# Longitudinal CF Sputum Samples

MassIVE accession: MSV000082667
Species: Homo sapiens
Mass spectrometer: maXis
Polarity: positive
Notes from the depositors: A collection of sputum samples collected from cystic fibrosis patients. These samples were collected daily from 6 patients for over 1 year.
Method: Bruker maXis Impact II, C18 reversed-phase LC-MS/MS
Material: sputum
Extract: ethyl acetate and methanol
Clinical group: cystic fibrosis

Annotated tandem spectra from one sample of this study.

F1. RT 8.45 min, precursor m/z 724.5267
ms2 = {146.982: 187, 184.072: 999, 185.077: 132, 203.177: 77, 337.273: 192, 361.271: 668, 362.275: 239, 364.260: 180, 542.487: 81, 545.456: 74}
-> The ion is C41H75NO7P+. Class: Glycerophospholipids.
Peaks: 203.177 = C15H23+ | 337.273 = C21H37O3+ | 361.271 = C23H37O3+

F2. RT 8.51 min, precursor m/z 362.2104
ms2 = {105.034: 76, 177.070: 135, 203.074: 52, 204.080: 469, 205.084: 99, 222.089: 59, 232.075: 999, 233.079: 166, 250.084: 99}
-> [M+H]+ of C24H27NO2: Octocrylene, CCCCC(CC)COC(=O)C(C#N)=C(c1ccccc1)c1ccccc1. Class: Benzene and substituted derivatives.
Structure candidates for C24H27NO2 [M+H]+, most likely first: 96% Octocrylene, CCCCC(CC)COC(=O)C(C#N)=C(c1ccccc1)c1ccccc1 | 4% none of these
Peaks: 105.034 = C7H5O+ | 177.070 = C14H9+ (loss of C10H19NO2) | 204.080 = C15H10N+ (piece *C(C#N)=C(c1ccccc1)c1ccccc1) | 222.089 = C15H12NO+ (loss of C9H16O) | 232.075 = C16H10NO+ (piece *C(=O)C(C#N)=C(c1ccccc1)c1ccccc1) | 250.084 = C16H12NO2+ (piece *OC(=O)C(C#N)=C(c1ccccc1)c1ccccc1)

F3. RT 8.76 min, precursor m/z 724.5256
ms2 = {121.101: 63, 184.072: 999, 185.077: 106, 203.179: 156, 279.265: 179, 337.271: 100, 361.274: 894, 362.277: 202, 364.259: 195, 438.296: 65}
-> The ion is C41H75NO7P+. Class: Glycerophospholipids.
Peaks: 121.101 = C9H13+ | 203.179 = C15H23+ | 279.265 = C19H35O+ | 337.271 = C21H37O3+ | 364.259 = C18H39NO4P+ | 438.296 = C21H45NO6P+

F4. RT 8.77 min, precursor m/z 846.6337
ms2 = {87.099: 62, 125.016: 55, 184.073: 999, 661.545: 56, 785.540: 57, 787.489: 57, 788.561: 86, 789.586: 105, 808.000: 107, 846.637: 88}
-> [M+H]+ of PC O-42:7, C50H88NO7P (rule-based lipid annotation).

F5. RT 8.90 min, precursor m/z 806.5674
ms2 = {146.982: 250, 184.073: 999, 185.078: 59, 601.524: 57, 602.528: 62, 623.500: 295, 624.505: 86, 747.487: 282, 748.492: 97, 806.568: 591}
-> C46H81NO8P+; most likely C46H80NO8P as [M+H]+. No structure assigned. Class: Glycerophospholipids.
Peaks: 602.528 = C42H68NO+ | 806.568 = C46H81NO8P+ precursor

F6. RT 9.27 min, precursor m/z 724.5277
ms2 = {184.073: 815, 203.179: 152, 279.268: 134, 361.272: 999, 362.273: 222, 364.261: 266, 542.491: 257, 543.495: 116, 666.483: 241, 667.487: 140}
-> The ion is C41H75NO7P+. Class: Glycerophospholipids.
Peaks: 203.179 = C15H23+ | 279.268 = C19H35O+ | 361.272 = C23H37O3+ | 364.261 = C25H34NO+ | 542.491 = C36H64NO2+ (loss of C5H11O5P) | 666.483 = C38H69NO6P+ (loss of C3H6O) | 667.487 = C38H70NO6P+•

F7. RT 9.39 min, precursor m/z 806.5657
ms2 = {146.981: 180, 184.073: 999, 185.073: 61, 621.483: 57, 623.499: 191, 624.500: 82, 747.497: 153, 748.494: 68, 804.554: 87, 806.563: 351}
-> C46H81NO8P+; most likely C46H80NO8P as [M+H]+. No structure assigned. Class: Glycerophospholipids.

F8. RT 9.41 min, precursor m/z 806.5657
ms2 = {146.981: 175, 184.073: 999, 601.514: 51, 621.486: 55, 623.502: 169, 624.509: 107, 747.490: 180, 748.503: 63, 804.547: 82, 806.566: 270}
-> C46H81NO8P+; most likely C46H80NO8P as [M+H]+. No structure assigned. Class: Glycerophospholipids.
Peaks: 601.514 = C39H69O4+ | 621.486 = C41H65O4+ (loss of C5H16NO4P) | 747.490 = C43H72O8P+ (loss of C3H9N) | 806.566 = C46H81NO8P+ precursor

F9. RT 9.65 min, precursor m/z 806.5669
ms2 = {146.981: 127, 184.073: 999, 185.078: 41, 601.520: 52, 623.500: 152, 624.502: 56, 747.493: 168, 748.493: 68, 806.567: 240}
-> C46H81NO8P+; most likely C46H80NO8P as [M+H]+. No structure assigned. Class: Glycerophospholipids.
Peaks: 747.493 = C43H72O8P+ (loss of C3H9N) | 806.567 = C46H81NO8P+ precursor

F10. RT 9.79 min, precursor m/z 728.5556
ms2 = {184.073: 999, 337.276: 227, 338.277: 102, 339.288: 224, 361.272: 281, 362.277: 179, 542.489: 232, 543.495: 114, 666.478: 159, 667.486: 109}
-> C41H79NO7P+; most likely C41H78NO7P as [M+H]+. No structure assigned. Class: Glycerophospholipids.
Peaks: 337.276 = C24H35N+• | 339.288 = C21H39O3+ | 361.272 = C23H37O3+ | 542.489 = C36H64NO2+ (loss of C5H15O5P) | 667.486 = C38H70NO6P+•

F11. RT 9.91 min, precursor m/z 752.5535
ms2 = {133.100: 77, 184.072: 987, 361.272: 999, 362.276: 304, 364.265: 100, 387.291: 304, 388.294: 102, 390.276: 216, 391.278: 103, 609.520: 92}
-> The ion is C43H79NO7P+. Class: Glycerophospholipids.
Peaks: 133.100 = C10H13+ | 361.272 = C23H37O3+ | 387.291 = C28H37N+•

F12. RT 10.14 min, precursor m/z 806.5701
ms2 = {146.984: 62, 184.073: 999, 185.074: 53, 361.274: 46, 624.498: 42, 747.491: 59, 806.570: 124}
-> C46H81NO8P+; most likely C46H80NO8P as [M+H]+. No structure assigned. Class: Glycerophospholipids.
Peaks: 146.984 = C4H4O4P+ | 624.498 = C40H66NO4+ (loss of C6H15O4P) | 747.491 = C43H72O8P+ (loss of C3H9N) | 806.570 = C46H81NO8P+ precursor

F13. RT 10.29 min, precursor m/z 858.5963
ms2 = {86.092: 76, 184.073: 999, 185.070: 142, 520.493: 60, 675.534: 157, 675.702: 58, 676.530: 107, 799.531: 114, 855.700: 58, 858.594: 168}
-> Lipid: PC 42:8 (C50H84NO8P, [M+H]+).

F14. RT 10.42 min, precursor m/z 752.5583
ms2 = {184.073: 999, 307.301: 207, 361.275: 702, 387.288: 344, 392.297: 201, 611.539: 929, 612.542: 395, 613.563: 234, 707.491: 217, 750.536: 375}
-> The ion is C43H79NO7P+. Class: Glycerophospholipids.
Peaks: 361.275 = C26H35N+• | 387.288 = C25H39O3+ | 611.539 = C41H71O3+ (loss of C2H8NO4P)

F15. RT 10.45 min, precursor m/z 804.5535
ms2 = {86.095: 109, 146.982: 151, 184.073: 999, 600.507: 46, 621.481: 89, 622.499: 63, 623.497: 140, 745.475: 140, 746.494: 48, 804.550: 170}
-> C46H79NO8P+; most likely C46H78NO8P as [M+H]+. No structure assigned. Class: Glycerophospholipids.
Peaks: 600.507 = C35H71NO4P+ | 745.475 = C43H70O8P+ (loss of C3H9N) | 804.550 = C46H79NO8P+ precursor

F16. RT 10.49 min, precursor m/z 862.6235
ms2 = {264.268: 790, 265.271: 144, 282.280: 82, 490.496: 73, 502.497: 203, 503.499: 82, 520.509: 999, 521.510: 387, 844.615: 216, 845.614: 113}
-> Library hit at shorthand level: Hex2Cer 18:1;O2/16:0 | C46H87NO13 | [M+H]+. Double-bond positions are not determined. (dihexosylceramide).
Peaks: 264.268 = C18H34N+ | 490.496 = C33H64NO+ | 502.497 = C34H64NO+ | 845.614 = C46H87NO12+•

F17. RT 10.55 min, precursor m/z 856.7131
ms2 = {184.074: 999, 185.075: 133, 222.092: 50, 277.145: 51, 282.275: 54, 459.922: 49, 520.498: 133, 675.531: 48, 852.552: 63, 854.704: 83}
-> [M+H]+ of PC O-42:2, C50H98NO7P (rule-based lipid annotation).
Peaks: 675.531 = C38H76O7P+ (loss of C12H23N)

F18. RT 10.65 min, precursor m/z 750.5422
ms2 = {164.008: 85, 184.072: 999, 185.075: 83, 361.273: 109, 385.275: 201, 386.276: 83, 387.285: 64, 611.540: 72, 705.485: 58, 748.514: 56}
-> The ion is C43H77NO7P+. Class: Glycerophospholipids.
Peaks: 361.273 = C23H37O3+ | 385.275 = C28H35N+• | 387.285 = C25H39O3+

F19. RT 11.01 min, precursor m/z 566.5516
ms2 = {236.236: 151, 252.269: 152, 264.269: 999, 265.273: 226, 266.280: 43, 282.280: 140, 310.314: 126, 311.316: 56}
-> ceramide; Cer 18:1;O2/18:0; C36H71NO3; [M+H]+.
Peaks: 236.236 = C16H30N+

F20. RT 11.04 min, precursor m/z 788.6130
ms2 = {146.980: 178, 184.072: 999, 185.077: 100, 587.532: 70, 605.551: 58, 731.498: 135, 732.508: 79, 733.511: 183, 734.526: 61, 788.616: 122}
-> C44H87NO8P+; most likely C44H86NO8P as [M+H]+. No structure assigned. Class: Glycerophospholipids.
